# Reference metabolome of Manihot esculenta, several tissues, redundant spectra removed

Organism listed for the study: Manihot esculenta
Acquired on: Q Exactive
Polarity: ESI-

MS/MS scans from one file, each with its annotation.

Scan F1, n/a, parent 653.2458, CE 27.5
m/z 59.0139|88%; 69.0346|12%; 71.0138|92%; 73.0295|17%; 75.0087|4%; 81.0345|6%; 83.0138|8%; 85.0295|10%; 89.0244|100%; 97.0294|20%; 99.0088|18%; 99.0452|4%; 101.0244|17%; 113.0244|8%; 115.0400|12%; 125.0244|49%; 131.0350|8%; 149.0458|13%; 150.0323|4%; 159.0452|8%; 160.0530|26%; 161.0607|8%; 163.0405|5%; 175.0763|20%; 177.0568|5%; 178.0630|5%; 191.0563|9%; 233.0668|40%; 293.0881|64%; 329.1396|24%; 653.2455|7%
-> Ion C31H41O15-, likely [M-H]- of C31H42O15; structure open.
Peak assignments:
- 59.0139: C2H3O2-
- 69.0346: C4H5O-
- 71.0138: C3H3O2-
- 73.0295: C3H5O2-
- 75.0087: C2H3O3-
- 81.0345: C5H5O-
- 83.0138: C4H3O2-
- 85.0295: C4H5O2-
- 89.0244: C3H5O3-
- 97.0294: C5H5O2-
- 99.0088: C4H3O3-
- 99.0452: C5H7O2-
- 101.0244: C4H5O3-
- 113.0244: C5H5O3-
- 115.0400: C5H7O3-
- 125.0244: C6H5O3-
- 131.0350: C5H7O4-
- 149.0458: C5H9O5-
- 159.0452: C10H7O2-
- 160.0530: C10H8O2-•
- 161.0607: C10H9O2-
- 163.0405: C9H7O3-
- 175.0763: C11H11O2-
- 191.0563: C7H11O6-
- 233.0668: C9H13O7-
- 293.0881: C11H17O9-
- 329.1396: C19H21O5-
- 653.2455: C31H41O15- precursor

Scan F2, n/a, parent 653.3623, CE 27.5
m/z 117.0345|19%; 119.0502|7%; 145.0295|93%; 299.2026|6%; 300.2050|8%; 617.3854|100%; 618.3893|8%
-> Ion C39H54ClO6-, likely [M+Cl]- of C39H54O6; structure open.
Structure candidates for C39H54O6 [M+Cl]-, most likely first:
- CC1CCC2(C(=O)O)CCC3(C)C(=CCC4C5(C)CC(O)C(OC(=O)C=Cc6ccc(O)cc6)C(C)(C)C5CCC43C)C2C1C 8%
- 3-O-E-p-coumaroyl alphitolic acid, C=C(C)C1CCC2(C(=O)O)CCC3(C)C(CCC4C5(C)CC(O)C(OC(=O)C=Cc6ccc(O)cc6)C(C)(C)C5CCC43C)C12 6%
- 2-O-E-p-coumaroyl alphitolic acid, C=C(C)C1CCC2(C(=O)O)CCC3(C)C(CCC4C5(C)CC(OC(=O)C=Cc6ccc(O)cc6)C(O)C(C)(C)C5CCC43C)C12 5%
- CC1CC(C(=O)O)C2CCC3(C)C(=CCC4C5(C)CC(O)C(OC(=O)C=Cc6ccc(O)cc6)C(C)(C)C5CCC43C)C2C1C 4%
- something else 77%
Peak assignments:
- 117.0345: C8H5O-
- 119.0502: C8H7O-
- 145.0295: C9H5O2-
- 617.3854: C39H53O6- loss of HCl

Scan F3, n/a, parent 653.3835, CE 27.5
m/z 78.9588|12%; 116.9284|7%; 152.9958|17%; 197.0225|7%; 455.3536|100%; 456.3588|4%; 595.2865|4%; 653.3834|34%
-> Unknown.

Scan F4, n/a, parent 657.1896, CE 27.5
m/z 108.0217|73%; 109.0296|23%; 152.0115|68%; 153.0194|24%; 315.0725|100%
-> Not annotated.

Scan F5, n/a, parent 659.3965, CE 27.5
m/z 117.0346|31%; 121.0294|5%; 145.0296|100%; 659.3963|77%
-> No annotation.

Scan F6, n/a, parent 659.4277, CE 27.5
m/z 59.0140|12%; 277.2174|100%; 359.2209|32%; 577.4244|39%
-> Not annotated.

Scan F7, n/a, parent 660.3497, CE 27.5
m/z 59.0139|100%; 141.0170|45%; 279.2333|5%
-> No confident match or formula.

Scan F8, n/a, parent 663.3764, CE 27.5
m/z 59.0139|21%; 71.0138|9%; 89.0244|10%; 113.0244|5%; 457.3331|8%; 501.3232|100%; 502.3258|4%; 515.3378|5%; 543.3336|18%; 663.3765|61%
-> Ion C36H55O11-, likely [M-H]- of C36H56O11; structure open.
Peak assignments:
- 59.0139: C2H3O2-
- 71.0138: C3H3O2-
- 89.0244: C3H5O3-
- 113.0244: C5H5O3-
- 457.3331: C29H45O4-
- 501.3232: C30H45O6-
- 515.3378: C31H47O6-
- 543.3336: C32H47O7-
- 663.3765: C36H55O11- precursor
